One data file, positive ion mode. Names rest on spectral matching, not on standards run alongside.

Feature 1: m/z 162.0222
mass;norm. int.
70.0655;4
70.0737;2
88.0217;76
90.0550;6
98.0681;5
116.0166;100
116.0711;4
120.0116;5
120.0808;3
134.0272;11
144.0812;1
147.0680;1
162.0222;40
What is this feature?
The ion is C5H8NO3S+. Confidence 1.00. It comes off at 24 s.
Fragment ions: 70.0655 C4H8N+ loss of CO3S; 88.0217 C3H6NS+ loss of C2H2O3; 90.0550 C3H8NO2+ loss of C2OS; 116.0166 C4H6NOS+ loss of CH2O2; 120.0116 C3H6NO2S+ loss of C2H2O; 134.0272 C4H8NO2S+ loss of CO; 162.0222 C5H8NO3S+ precursor

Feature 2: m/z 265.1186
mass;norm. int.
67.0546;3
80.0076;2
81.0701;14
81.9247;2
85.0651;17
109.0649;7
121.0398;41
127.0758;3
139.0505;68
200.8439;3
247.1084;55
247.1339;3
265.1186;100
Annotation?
The ion is C13H17N2O4+. Confidence 1.00. It comes off at 24 s.
Fragment ions: 67.0546 C5H7+; 81.0701 C6H9+; 85.0651 C5H9O+; 109.0649 C7H9O+; 121.0398 C6H5N2O+; 127.0758 C7H11O2+; 139.0505 C6H7N2O2+; 247.1084 C13H15N2O3+ loss of H2O; 265.1186 C13H17N2O4+ precursor

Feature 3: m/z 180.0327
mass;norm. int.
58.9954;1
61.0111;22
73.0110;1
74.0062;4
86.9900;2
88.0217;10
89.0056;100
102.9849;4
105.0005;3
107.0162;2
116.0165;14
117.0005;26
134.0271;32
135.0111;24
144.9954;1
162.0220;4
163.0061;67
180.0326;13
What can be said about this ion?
[M+H]+ of S-carboxymethyl-l-cysteine (C5H9NO4S); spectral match. NC(CSCC(=O)O)C(=O)O No standard was run, so an isomer is possible. It comes off at 16 s.
Fragment ions: 58.9954 C2H3S+; 61.0111 C2H5S+; 73.0110 C3H5S+; 74.0062 C2H4NS+; 86.9900 C3H3OS+ loss of C2H7NO3; 88.0217 C3H6NS+ loss of C2H4O4; 89.0056 C3H5OS+ loss of C2H5NO3; 102.9849 C3H3O2S+ loss of C2H7NO2; 105.0005 C3H5O2S+ loss of C2H5NO2; 107.0162 C3H7O2S+ loss of C2H3NO2; 116.0165 C4H6NOS+ loss of CH2O2 + H2O; 117.0005 C4H5O2S+ loss of CH5NO2; 134.0271 C4H8NO2S+ loss of CH2O2; 135.0111 C4H7O3S+ loss of CH3NO; 144.9954 C5H5O3S+ loss of H2O + NH3; 162.0220 C5H8NO3S+ loss of H2O; 163.0061 C5H7O4S+ loss of NH3; 180.0326 C5H10NO4S+ precursor

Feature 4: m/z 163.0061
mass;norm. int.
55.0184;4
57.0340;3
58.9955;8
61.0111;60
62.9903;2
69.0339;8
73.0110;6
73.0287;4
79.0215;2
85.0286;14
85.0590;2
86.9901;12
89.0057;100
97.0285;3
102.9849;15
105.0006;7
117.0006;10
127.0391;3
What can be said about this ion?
The ion is C5H7O4S+. Confidence 0.99. It comes off at 18 s.
Fragment ions: 58.9955 C2H3S+; 61.0111 C2H5S+; 69.0339 C4H5O+ loss of CH2O3S; 73.0110 C3H5S+ loss of C2H2O4; 85.0286 C4H5O2+ loss of CH2O2S; 86.9901 C3H3OS+ loss of C2H4O3; 89.0057 C3H5OS+ loss of C2H2O3; 102.9849 C3H3O2S+ loss of C2H4O2; 105.0006 C3H5O2S+ loss of C2H2O2; 117.0006 C4H5O2S+ loss of CH2O2

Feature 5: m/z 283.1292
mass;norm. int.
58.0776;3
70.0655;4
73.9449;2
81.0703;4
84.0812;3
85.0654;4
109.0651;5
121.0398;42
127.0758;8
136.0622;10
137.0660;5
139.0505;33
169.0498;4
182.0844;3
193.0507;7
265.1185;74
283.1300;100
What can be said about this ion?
Ion formula probably C13H19N2O5+. Confidence 0.61. It comes off at 25 s.
Fragment ions: 70.0655 C4H8N+; 81.0703 C6H9+; 84.0812 C5H10N+; 85.0654 C5H9O+; 109.0651 C7H9O+; 121.0398 C6H5N2O+; 127.0758 C7H11O2+; 139.0505 C6H7N2O2+; 169.0498 C8H9O4+; 193.0507 C10H9O4+ loss of C3H10N2O; 265.1185 C13H17N2O4+ loss of H2O; 283.1300 C13H19N2O5+ precursor

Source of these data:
Source: Homo sapiens
Acquired on: Q Exactive
Material: skin swab
Study: Pharm vs Control Skin study
MassIVE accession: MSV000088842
